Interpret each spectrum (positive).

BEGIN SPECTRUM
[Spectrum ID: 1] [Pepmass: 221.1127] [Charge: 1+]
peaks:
moz: 57.0706, intensity: 4.99, ann: C4H9+
moz: 58.0659, intensity: 7.08, ann: C3H8N+
moz: 72.0450, intensity: 6.77, ann: C3H6NO+
moz: 90.0555, intensity: 7.77, ann: C3H8NO2+
moz: 98.0604, intensity: 6.11, ann: C5H8NO+
moz: 102.0553, intensity: 4.73, ann: C4H8NO2+
moz: 104.1073, intensity: 100.00, ann: C5H14NO+
moz: 116.0706, intensity: 5.60, ann: C5H10NO2+
moz: 119.0494, intensity: 6.84
moz: 132.0654, intensity: 8.61, ann: C5H10NO3+
moz: 144.0655, intensity: 9.41, ann: C6H10NO3+
moz: 157.9738, intensity: 7.17
moz: 162.0760, intensity: 32.23, ann: C6H12NO4+
moz: 163.0388, intensity: 5.46
moz: 178.1229, intensity: 5.61
moz: 203.1025, intensity: 94.14, ann: C8H15N2O4+
moz: 204.1050, intensity: 4.44
moz: 205.1584, intensity: 2.86
END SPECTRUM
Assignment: C8H17N2O5+; most likely C8H16N2O5 as [M+H]+. No structure assigned. Retention 9.9 min. Energy setting: 30.
Candidates for C8H16N2O5 [M+H]+, with the chance of each: 5-amino-2-(2,3-dihydroxypropylamino)-5-oxopentanoic acid, NC(=O)CCC(NCC(O)CO)C(=O)O, p=0.08; CC(NC(CCC(N)=O)C(=O)O)C(O)O, p=0.06; something else, p=0.86

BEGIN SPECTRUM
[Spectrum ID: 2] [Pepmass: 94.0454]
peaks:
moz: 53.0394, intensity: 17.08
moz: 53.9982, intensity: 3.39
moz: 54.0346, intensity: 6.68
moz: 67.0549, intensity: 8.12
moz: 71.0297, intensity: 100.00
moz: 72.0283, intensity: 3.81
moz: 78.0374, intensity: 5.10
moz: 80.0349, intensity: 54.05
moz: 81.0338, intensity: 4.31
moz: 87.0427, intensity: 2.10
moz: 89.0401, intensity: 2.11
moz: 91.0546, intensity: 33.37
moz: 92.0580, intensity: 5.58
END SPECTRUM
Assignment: Unassigned. Retention 10.1 min. Energy setting: 30.

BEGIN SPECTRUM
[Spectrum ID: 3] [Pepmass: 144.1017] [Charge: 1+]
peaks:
moz: 70.0658, intensity: 11.94, ann: C4H8N+
moz: 71.0497, intensity: 8.53, ann: C4H7O+
moz: 79.0184, intensity: 11.52, ann: C5H3O+
moz: 84.0449, intensity: 5.85, ann: C4H6NO+
moz: 85.0288, intensity: 6.93, ann: C4H5O2+
moz: 88.0236, intensity: 19.14
moz: 97.0287, intensity: 3.84
moz: 98.0604, intensity: 100.00, ann: C5H8NO+
moz: 98.0967, intensity: 14.22, ann: C6H12N+
moz: 99.0444, intensity: 46.17, ann: C5H7O2+
moz: 102.0552, intensity: 9.69, ann: C4H8NO2+
moz: 102.0916, intensity: 13.90, ann: C5H12NO+
moz: 120.0237, intensity: 5.83
moz: 121.9663, intensity: 17.79
moz: 125.0234, intensity: 5.69
moz: 126.0550, intensity: 5.21
moz: 127.0390, intensity: 10.85
moz: 144.1018, intensity: 32.64, ann: precursor
END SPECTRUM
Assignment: Ion formula C7H14NO2+; adduct and structure open. Retention 10.1 min. Energy setting: 30.

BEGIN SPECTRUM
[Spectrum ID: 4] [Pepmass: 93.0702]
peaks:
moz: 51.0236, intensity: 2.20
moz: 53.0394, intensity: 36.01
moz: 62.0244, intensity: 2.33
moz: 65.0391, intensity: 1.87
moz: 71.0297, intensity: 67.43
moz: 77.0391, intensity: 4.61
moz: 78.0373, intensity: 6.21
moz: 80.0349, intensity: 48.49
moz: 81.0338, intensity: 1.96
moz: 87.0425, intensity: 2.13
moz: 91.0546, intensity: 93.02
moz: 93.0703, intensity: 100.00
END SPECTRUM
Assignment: Unknown. Retention 10.2 min. Energy setting: 30.

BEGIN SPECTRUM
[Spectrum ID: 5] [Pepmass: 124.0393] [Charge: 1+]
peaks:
moz: 56.9655, intensity: 2.70
moz: 79.0184, intensity: 2.19, ann: C5H3O+
moz: 79.0547, intensity: 1.40
moz: 80.0499, intensity: 8.81, ann: C5H6N+
moz: 81.0148, intensity: 2.56
moz: 81.0705, intensity: 2.22
moz: 82.0656, intensity: 7.74
moz: 84.0448, intensity: 9.70
moz: 88.0236, intensity: 4.64
moz: 90.0199, intensity: 3.20
moz: 95.0494, intensity: 3.18
moz: 96.0447, intensity: 23.99, ann: C5H6NO+
moz: 96.0812, intensity: 1.08
moz: 97.0287, intensity: 6.28, ann: C5H5O2+
moz: 97.0399, intensity: 1.29
moz: 107.0606, intensity: 2.86
moz: 112.0395, intensity: 4.97
moz: 124.0394, intensity: 100.00, ann: precursor
END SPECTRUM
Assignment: Ion formula C6H6NO2+; adduct and structure open. Retention 9.8 min. Energy setting: 30.
Candidates for C6H5NO2 [M+H]+, with the chance of each: nicotinic acid, O=C(O)c1cccnc1, p=0.30; something else, p=0.70

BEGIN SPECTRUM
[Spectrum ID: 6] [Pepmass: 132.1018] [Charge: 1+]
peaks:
moz: 69.0705, intensity: 3.05
moz: 85.0483, intensity: 2.73
moz: 86.0969, intensity: 100.00, ann: C5H12N+
moz: 87.1002, intensity: 3.58
moz: 88.0046, intensity: 9.92
moz: 88.0220, intensity: 2.42
moz: 89.0023, intensity: 4.24
moz: 97.0099, intensity: 16.05
moz: 98.0075, intensity: 9.51
moz: 106.0151, intensity: 2.23
moz: 111.0204, intensity: 2.29
moz: 115.9642, intensity: 2.27
moz: 132.1019, intensity: 5.08, ann: precursor
END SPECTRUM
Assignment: C6H14NO2+; most likely C6H13NO2 as [M+H]+. No structure assigned. Likely class: Carboxylic acids and derivatives. Retention 10.1 min. Energy setting: 30.
Candidates for C6H13NO2 [M+H]+, with the chance of each: Leucine, CC(C)CC(N)C(=O)O, p=0.13; Isoleucine, CCC(C)C(N)C(=O)O, p=0.06; Norleucine, CCCCC(N)C(=O)O, p=0.04; something else, p=0.77

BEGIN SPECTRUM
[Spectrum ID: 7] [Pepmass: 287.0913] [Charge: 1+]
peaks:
moz: 131.0491, intensity: 12.70, ann: C9H7O+
moz: 175.0866, intensity: 25.10
moz: 183.0287, intensity: 100.00, ann: C8H7O5+
moz: 184.0324, intensity: 2.97
moz: 184.0867, intensity: 3.22
moz: 186.0162, intensity: 6.40
moz: 186.1025, intensity: 3.78
moz: 202.0970, intensity: 2.64
moz: 230.0922, intensity: 35.25
moz: 273.0979, intensity: 2.29
moz: 287.0909, intensity: 49.58, ann: precursor
END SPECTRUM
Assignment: C16H15O5+; most likely C16H14O5 as [M+H]+. No structure assigned. Retention 9.6 min. Energy setting: 30.

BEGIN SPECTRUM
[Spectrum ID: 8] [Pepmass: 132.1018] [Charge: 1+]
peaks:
moz: 69.0705, intensity: 3.32
moz: 85.0482, intensity: 2.80
moz: 86.0968, intensity: 100.00, ann: C5H12N+
moz: 87.1001, intensity: 3.67
moz: 88.0046, intensity: 7.61
moz: 89.0023, intensity: 3.26
moz: 97.0098, intensity: 13.22
moz: 98.0075, intensity: 6.76
moz: 106.0150, intensity: 2.11
moz: 132.1018, intensity: 5.85, ann: precursor
END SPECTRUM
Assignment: C6H14NO2+; most likely C6H13NO2 as [M+H]+. No structure assigned. Retention 9.7 min. Energy setting: 30.
Candidates for C6H13NO2 [M+H]+, with the chance of each: Leucine, CC(C)CC(N)C(=O)O, p=0.13; Isoleucine, CCC(C)C(N)C(=O)O, p=0.06; Norleucine, CCCCC(N)C(=O)O, p=0.04; something else, p=0.77

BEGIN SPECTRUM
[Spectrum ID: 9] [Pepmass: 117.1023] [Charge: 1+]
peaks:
moz: 55.0550, intensity: 7.20, ann: C4H7+
moz: 58.0658, intensity: 5.77, ann: C3H8N+
moz: 59.0737, intensity: 6.89
moz: 70.0657, intensity: 54.74, ann: C4H8N+
moz: 71.0690, intensity: 5.07
moz: 72.0450, intensity: 21.34, ann: C3H6NO+
moz: 72.0814, intensity: 100.00, ann: C4H10N+
moz: 100.0757, intensity: 2.45
END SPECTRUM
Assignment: Ion formula C5H13N2O+; adduct and structure open. Retention 10.1 min. Energy setting: 30.

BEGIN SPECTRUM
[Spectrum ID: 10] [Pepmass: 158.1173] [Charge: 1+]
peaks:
moz: 55.9352, intensity: 11.72
moz: 70.0657, intensity: 33.74, ann: C4H8N+
moz: 72.0813, intensity: 32.49, ann: C4H10N+
moz: 112.0759, intensity: 100.00, ann: C6H10NO+
moz: 112.1123, intensity: 21.66, ann: C7H14N+
moz: 115.9643, intensity: 10.48
moz: 116.0708, intensity: 27.37, ann: C5H10NO2+
moz: 117.9597, intensity: 16.49
moz: 118.0866, intensity: 10.91, ann: C5H12NO2+
moz: 125.0026, intensity: 41.49
moz: 128.9507, intensity: 14.10
moz: 133.9746, intensity: 11.44
moz: 135.9699, intensity: 14.94
moz: 140.0704, intensity: 12.99
moz: 141.0181, intensity: 15.55
moz: 146.9613, intensity: 22.69
moz: 153.9557, intensity: 11.31
moz: 158.1162, intensity: 38.10, ann: precursor
END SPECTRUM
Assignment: C8H16NO2+; most likely C8H15NO2 as [M+H]+. No structure assigned. Retention 10.0 min. Energy setting: 30.

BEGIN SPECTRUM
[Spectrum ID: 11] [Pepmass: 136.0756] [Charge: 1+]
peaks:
moz: 55.0186, intensity: 26.62, ann: C3H3O+
moz: 55.0549, intensity: 14.25, ann: C4H7+
moz: 65.0062, intensity: 15.84
moz: 72.0814, intensity: 15.60
moz: 73.0290, intensity: 21.92
moz: 73.0653, intensity: 16.45
moz: 81.0704, intensity: 56.91, ann: C6H9+
moz: 91.0546, intensity: 100.00, ann: C7H7+
moz: 93.0704, intensity: 17.75, ann: C7H9+
moz: 94.0404, intensity: 13.45
moz: 95.0859, intensity: 34.61
moz: 107.0857, intensity: 36.27
moz: 109.0646, intensity: 18.72, ann: C7H9O+
moz: 110.0352, intensity: 15.44
moz: 118.0654, intensity: 31.25, ann: C8H8N+
moz: 119.0164, intensity: 17.14
moz: 119.0353, intensity: 17.06
moz: 119.0500, intensity: 13.63, ann: C8H7O+
END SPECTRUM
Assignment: Ion formula C8H10NO+; adduct and structure open. Retention 10.0 min. Energy setting: 30.

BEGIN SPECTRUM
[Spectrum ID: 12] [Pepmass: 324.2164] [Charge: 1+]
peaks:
moz: 57.0707, intensity: 43.60, ann: C4H9+
moz: 121.0664, intensity: 5.57
moz: 135.0806, intensity: 5.52, ann: C9H11O+
moz: 149.0231, intensity: 100.00, ann: C8H5O3+
moz: 154.1230, intensity: 7.37, ann: C9H16NO+
moz: 284.2950, intensity: 9.82
END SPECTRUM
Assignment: C18H30NO4+; most likely C18H26O4 as [M+NH4]+. No structure assigned. Retention 10.1 min. Energy setting: 30.

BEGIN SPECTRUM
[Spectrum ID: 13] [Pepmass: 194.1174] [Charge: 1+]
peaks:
moz: 58.0659, intensity: 11.98, ann: C3H8N+
moz: 111.9686, intensity: 6.63
moz: 120.0809, intensity: 3.72, ann: C8H10N+
moz: 129.9790, intensity: 6.85
moz: 133.0283, intensity: 2.23
moz: 134.0808, intensity: 5.01
moz: 135.0440, intensity: 28.76, ann: C8H7O2+
moz: 135.1166, intensity: 1.88, ann: C10H15+
moz: 141.9704, intensity: 2.16
moz: 145.0282, intensity: 1.85
moz: 148.0754, intensity: 3.02, ann: C9H10NO+
moz: 148.1119, intensity: 2.51, ann: C10H14N+
moz: 149.0597, intensity: 2.19, ann: C9H9O2+
moz: 153.0407, intensity: 10.76
moz: 166.0858, intensity: 1.96, ann: C9H12NO2+
moz: 170.9730, intensity: 2.77
moz: 177.0543, intensity: 7.37
moz: 194.1175, intensity: 100.00, ann: precursor
END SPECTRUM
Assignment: Ion formula C11H16NO2+; adduct and structure open. Retention 9.6 min. Energy setting: 30.

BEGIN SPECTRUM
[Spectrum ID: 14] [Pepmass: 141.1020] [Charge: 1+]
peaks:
moz: 100.0396, intensity: 2.11
moz: 100.0760, intensity: 100.00, ann: C5H10NO+
moz: 101.0792, intensity: 3.81
END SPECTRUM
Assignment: Ion formula C7H13N2O+; adduct and structure open. Retention 9.9 min. Energy setting: 30.

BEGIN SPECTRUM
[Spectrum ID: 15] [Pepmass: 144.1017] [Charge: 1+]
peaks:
moz: 70.0657, intensity: 11.88, ann: C4H8N+
moz: 71.0497, intensity: 10.08, ann: C4H7O+
moz: 79.0184, intensity: 10.80, ann: C5H3O+
moz: 84.0448, intensity: 5.92, ann: C4H6NO+
moz: 85.0288, intensity: 5.44, ann: C4H5O2+
moz: 88.0235, intensity: 13.06
moz: 98.0603, intensity: 100.00, ann: C5H8NO+
moz: 98.0967, intensity: 13.10, ann: C6H12N+
moz: 99.0443, intensity: 48.73, ann: C5H7O2+
moz: 102.0552, intensity: 9.94, ann: C4H8NO2+
moz: 102.0916, intensity: 12.92, ann: C5H12NO+
moz: 103.0544, intensity: 19.20
moz: 120.0237, intensity: 6.83
moz: 121.9662, intensity: 15.70
moz: 125.0233, intensity: 4.50
moz: 126.0549, intensity: 5.12
moz: 127.0389, intensity: 11.17
moz: 144.1017, intensity: 31.15, ann: precursor
END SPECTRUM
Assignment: Ion formula C7H14NO2+; adduct and structure open. Retention 9.6 min. Energy setting: 30.

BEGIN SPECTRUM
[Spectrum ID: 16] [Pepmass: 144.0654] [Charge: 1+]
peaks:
moz: 70.0657, intensity: 12.44, ann: C4H8N+
moz: 71.0498, intensity: 8.56, ann: C4H7O+
moz: 79.0184, intensity: 10.64, ann: C5H3O+
moz: 84.0449, intensity: 5.76, ann: C4H6NO+
moz: 85.0289, intensity: 6.41, ann: C4H5O2+
moz: 88.0236, intensity: 15.93
moz: 97.0287, intensity: 4.51, ann: C5H5O2+
moz: 98.0604, intensity: 100.00, ann: C5H8NO+
moz: 98.0967, intensity: 15.30
moz: 99.0444, intensity: 41.21, ann: C5H7O2+
moz: 102.0553, intensity: 10.38, ann: C4H8NO2+
moz: 102.0916, intensity: 14.04
moz: 120.0238, intensity: 11.42
moz: 121.9663, intensity: 14.78
moz: 125.0234, intensity: 9.59
moz: 126.0551, intensity: 5.81, ann: C6H8NO2+
moz: 127.0390, intensity: 9.54, ann: C6H7O3+
moz: 144.0654, intensity: 36.50, ann: precursor
END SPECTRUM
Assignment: Ion formula C6H10NO3+; adduct and structure open. Retention 9.8 min. Energy setting: 30.

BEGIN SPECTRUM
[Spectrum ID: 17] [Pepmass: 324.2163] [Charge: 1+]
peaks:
moz: 57.0706, intensity: 32.15, ann: C4H9+
moz: 58.0677, intensity: 3.98
moz: 149.0233, intensity: 100.00, ann: C8H5O3+
moz: 218.2372, intensity: 5.03
moz: 247.1690, intensity: 6.12, ann: C16H23O2+
moz: 261.0420, intensity: 69.19
moz: 279.0531, intensity: 6.68
moz: 284.2958, intensity: 6.07
moz: 308.9573, intensity: 4.14
END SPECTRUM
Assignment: C18H30NO4+; most likely C18H26O4 as [M+NH4]+. No structure assigned. Likely class: Benzene and substituted derivatives. Retention 9.7 min. Energy setting: 30.
Candidates for C18H26O4 [M+NH4]+, with the chance of each: Dipentyl phthalate, CCCCCOC(=O)c1ccccc1C(=O)OCCCCC, p=0.17; CC(C)CCCOC(=O)c1ccccc1C(=O)OCC(C)C, p=0.15; 1-O-hexyl 2-O-(2-methylpropyl) benzene-1,2-dicarboxylate, CCCCCCOC(=O)c1ccccc1C(=O)OCC(C)C, p=0.07; Monoisodecyl phthalate, CC(C)CCCCCCCOC(=O)c1ccccc1C(=O)O, p=0.06; Diisopentyl phthalate, CC(C)CCOC(=O)c1ccccc1C(=O)OCCC(C)C, p=0.05; something else, p=0.50

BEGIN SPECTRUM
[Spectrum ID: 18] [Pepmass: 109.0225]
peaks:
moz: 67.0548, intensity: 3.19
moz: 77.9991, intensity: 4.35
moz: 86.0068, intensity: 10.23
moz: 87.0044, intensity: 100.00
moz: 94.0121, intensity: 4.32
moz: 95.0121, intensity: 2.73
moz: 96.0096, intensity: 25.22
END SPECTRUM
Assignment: Not annotated. Retention 9.7 min. Energy setting: 30.

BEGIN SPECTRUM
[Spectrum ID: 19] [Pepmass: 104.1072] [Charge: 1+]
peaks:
moz: 58.0659, intensity: 100.00, ann: C3H8N+
moz: 59.0692, intensity: 2.17
moz: 60.0815, intensity: 12.07, ann: C3H10N+
moz: 69.0341, intensity: 4.26
moz: 86.0605, intensity: 7.21
moz: 87.0445, intensity: 18.77
moz: 104.1073, intensity: 93.70, ann: precursor
END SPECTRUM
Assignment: Ion formula C5H14NO+; adduct and structure open. Retention 9.9 min. Energy setting: 30.

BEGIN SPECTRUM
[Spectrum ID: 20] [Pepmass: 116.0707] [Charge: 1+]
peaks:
moz: 70.0657, intensity: 100.00, ann: C4H8N+
moz: 71.0690, intensity: 2.34
moz: 72.0450, intensity: 7.92, ann: C3H6NO+
moz: 74.0606, intensity: 3.20
moz: 116.0708, intensity: 35.30, ann: precursor
END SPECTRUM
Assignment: Ion formula C5H10NO2+; adduct and structure open. Possibly formed in the source. Retention 9.9 min. Energy setting: 30.

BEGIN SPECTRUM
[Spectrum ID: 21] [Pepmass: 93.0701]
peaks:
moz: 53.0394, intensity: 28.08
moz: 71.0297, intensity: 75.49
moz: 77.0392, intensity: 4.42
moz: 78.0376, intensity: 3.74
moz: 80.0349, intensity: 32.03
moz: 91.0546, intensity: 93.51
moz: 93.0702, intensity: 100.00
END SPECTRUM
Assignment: Not annotated. Retention 9.7 min. Energy setting: 30.

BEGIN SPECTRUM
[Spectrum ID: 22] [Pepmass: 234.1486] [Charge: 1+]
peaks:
moz: 88.0222, intensity: 7.48
moz: 104.1074, intensity: 2.75
moz: 105.0706, intensity: 6.52, ann: C8H9+
moz: 120.0813, intensity: 2.39
moz: 169.9484, intensity: 2.31
moz: 186.1862, intensity: 2.81
moz: 188.1068, intensity: 11.02, ann: C12H14NO+
moz: 193.0499, intensity: 6.91
moz: 193.9299, intensity: 2.33
moz: 194.0820, intensity: 2.65
moz: 201.1148, intensity: 49.46, ann: C13H15NO+•
moz: 204.1389, intensity: 2.25
moz: 211.9409, intensity: 10.64
moz: 216.1382, intensity: 100.00, ann: C14H18NO+
moz: 216.1591, intensity: 3.02
moz: 217.1420, intensity: 5.51
moz: 218.1180, intensity: 5.85, ann: C13H16NO2+
moz: 234.1484, intensity: 15.27, ann: precursor
END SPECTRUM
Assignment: Ion formula C14H20NO2+; adduct and structure open. Retention 9.9 min. Energy setting: 30.

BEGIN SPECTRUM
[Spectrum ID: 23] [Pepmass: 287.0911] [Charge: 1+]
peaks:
moz: 131.0491, intensity: 10.20, ann: C9H7O+
moz: 183.0287, intensity: 100.00, ann: C8H7O5+
moz: 184.0316, intensity: 5.46
moz: 186.0155, intensity: 3.11
moz: 203.1059, intensity: 2.20
moz: 287.0910, intensity: 54.39, ann: precursor
END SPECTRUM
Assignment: C16H15O5+; most likely C16H14O5 as [M+H]+. No structure assigned. Retention 10.1 min. Energy setting: 30.

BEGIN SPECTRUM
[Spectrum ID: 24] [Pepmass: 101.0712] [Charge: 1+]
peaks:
moz: 56.0503, intensity: 6.30, ann: C3H6N+
moz: 58.0295, intensity: 42.37, ann: C2H4NO+
moz: 60.0451, intensity: 100.00, ann: C2H6NO+
moz: 61.0404, intensity: 7.78
moz: 69.0341, intensity: 28.18
moz: 74.0606, intensity: 13.69, ann: C3H8NO+
moz: 85.0288, intensity: 14.49
END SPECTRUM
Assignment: Ion formula C4H9N2O+; adduct and structure open. Retention 9.9 min. Energy setting: 30.

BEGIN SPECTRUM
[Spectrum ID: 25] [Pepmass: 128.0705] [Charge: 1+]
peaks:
moz: 55.0550, intensity: 14.58, ann: C4H7+
moz: 57.0455, intensity: 8.39
moz: 57.0706, intensity: 7.09, ann: C4H9+
moz: 69.0705, intensity: 33.67, ann: C5H9+
moz: 71.0498, intensity: 5.26, ann: C4H7O+
moz: 73.0653, intensity: 11.24, ann: C4H9O+
moz: 82.0656, intensity: 70.41, ann: C5H8N+
moz: 83.0608, intensity: 15.54
moz: 83.0860, intensity: 7.88
moz: 84.0449, intensity: 32.50, ann: C4H6NO+
moz: 86.0605, intensity: 13.42, ann: C4H8NO+
moz: 86.0969, intensity: 10.74
moz: 87.0444, intensity: 5.18, ann: C4H7O2+
moz: 100.0760, intensity: 26.88, ann: C5H10NO+
moz: 110.0240, intensity: 9.58
moz: 110.0602, intensity: 14.93, ann: C6H8NO+
moz: 111.1170, intensity: 10.24
moz: 128.0706, intensity: 100.00, ann: precursor
END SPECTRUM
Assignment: Ion formula C6H10NO2+; adduct and structure open. Retention 9.8 min. Energy setting: 30.

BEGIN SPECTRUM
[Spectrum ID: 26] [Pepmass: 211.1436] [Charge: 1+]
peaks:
moz: 69.0705, intensity: 4.70, ann: C5H9+
moz: 70.0657, intensity: 33.15, ann: C4H8N+
moz: 81.0704, intensity: 5.70, ann: C6H9+
moz: 86.0606, intensity: 5.54, ann: C4H8NO+
moz: 86.0968, intensity: 47.92, ann: C5H12N+
moz: 95.0497, intensity: 4.80, ann: C6H7O+
moz: 98.0604, intensity: 15.83, ann: C5H8NO+
moz: 128.9508, intensity: 33.08
moz: 146.9611, intensity: 47.49
moz: 147.9453, intensity: 10.25
moz: 151.1117, intensity: 4.44, ann: C10H15O+
moz: 164.1065, intensity: 4.88, ann: C10H14NO+
moz: 169.0977, intensity: 9.83, ann: C8H13N2O2+
moz: 169.9775, intensity: 11.36
moz: 170.0813, intensity: 5.68
moz: 183.1495, intensity: 10.18, ann: C10H19N2O+
moz: 193.1229, intensity: 5.60
moz: 211.1440, intensity: 100.00, ann: precursor
END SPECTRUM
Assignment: C11H19N2O2+; most likely C11H18N2O2 as [M+H]+. No structure assigned. Retention 9.8 min. Energy setting: 30.
Candidates for C11H18N2O2 [M+H]+, with the chance of each: Cyclo(proline-leucine), CC(C)CC1NC(=O)C2CCCN2C1=O, p=0.11; something else, p=0.89

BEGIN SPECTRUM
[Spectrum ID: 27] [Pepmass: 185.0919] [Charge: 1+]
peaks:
moz: 70.0658, intensity: 17.94, ann: C4H8N+
moz: 76.0398, intensity: 57.96, ann: C2H6NO2+
moz: 83.0860, intensity: 62.11, ann: C6H11+
moz: 84.9602, intensity: 27.83
moz: 98.0605, intensity: 64.01, ann: C5H8NO+
moz: 111.0807, intensity: 24.08, ann: C7H11O+
moz: 114.9564, intensity: 20.73
moz: 116.9723, intensity: 20.26
moz: 117.9799, intensity: 38.16
moz: 126.0552, intensity: 36.57, ann: C6H8NO2+
moz: 132.9668, intensity: 28.49
moz: 137.0708, intensity: 21.78, ann: C7H9N2O+
moz: 140.0706, intensity: 50.49, ann: C7H10NO2+
moz: 140.1068, intensity: 34.35
moz: 144.0654, intensity: 100.00, ann: C6H10NO3+
moz: 149.0710, intensity: 42.77, ann: C8H9N2O+
moz: 167.0812, intensity: 48.63, ann: C8H11N2O2+
moz: 185.0925, intensity: 78.12, ann: precursor
END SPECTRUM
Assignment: Ion formula C8H13N2O3+; adduct and structure open. Retention 9.6 min. Energy setting: 30.

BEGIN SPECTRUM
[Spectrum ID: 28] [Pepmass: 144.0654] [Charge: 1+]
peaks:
moz: 70.0658, intensity: 11.80, ann: C4H8N+
moz: 71.0498, intensity: 7.34, ann: C4H7O+
moz: 79.0184, intensity: 10.07, ann: C5H3O+
moz: 84.0449, intensity: 4.10, ann: C4H6NO+
moz: 85.0289, intensity: 6.35, ann: C4H5O2+
moz: 88.0236, intensity: 12.51
moz: 97.0288, intensity: 3.72
moz: 98.0604, intensity: 100.00, ann: C5H8NO+
moz: 98.0968, intensity: 15.83
moz: 99.0444, intensity: 40.36, ann: C5H7O2+
moz: 102.0553, intensity: 11.21, ann: C4H8NO2+
moz: 102.0917, intensity: 14.23
moz: 120.0237, intensity: 9.91
moz: 121.9663, intensity: 17.35
moz: 125.0234, intensity: 10.97
moz: 126.0549, intensity: 5.92, ann: C6H8NO2+
moz: 127.0390, intensity: 8.88, ann: C6H7O3+
moz: 144.0655, intensity: 35.60, ann: precursor
END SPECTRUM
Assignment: Ion formula C6H10NO3+; adduct and structure open. Retention 10.2 min. Energy setting: 30.

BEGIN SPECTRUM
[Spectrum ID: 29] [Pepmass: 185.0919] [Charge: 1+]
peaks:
moz: 70.0657, intensity: 15.60, ann: C4H8N+
moz: 84.0450, intensity: 11.61, ann: C4H6NO+
moz: 84.9601, intensity: 18.02
moz: 85.0289, intensity: 12.05, ann: C4H5O2+
moz: 98.0604, intensity: 54.93, ann: C5H8NO+
moz: 114.9562, intensity: 13.49
moz: 115.9641, intensity: 12.54
moz: 116.9720, intensity: 13.68
moz: 117.9799, intensity: 32.06
moz: 126.0548, intensity: 28.71, ann: C6H8NO2+
moz: 132.9666, intensity: 18.60
moz: 137.0710, intensity: 12.73, ann: C7H9N2O+
moz: 140.0704, intensity: 37.99, ann: C7H10NO2+
moz: 144.0654, intensity: 100.00, ann: C6H10NO3+
moz: 149.0710, intensity: 32.84, ann: C8H9N2O+
moz: 161.9695, intensity: 12.24
moz: 167.0810, intensity: 34.50, ann: C8H11N2O2+
moz: 185.0922, intensity: 52.59, ann: precursor
END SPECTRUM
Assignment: Ion formula C8H13N2O3+; adduct and structure open. Retention 10.2 min. Energy setting: 30.

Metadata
Organism: Mus musculus
MS platform: Thermo Q Exactive Orbitrap
Sample: strain: C57BL/6; time: day 21 after surgery; method: positive mode; material: kidney; treatment: sham surgery; chromatography: Reversed phase; ACQUITY UPLC® HSS T3 column
Data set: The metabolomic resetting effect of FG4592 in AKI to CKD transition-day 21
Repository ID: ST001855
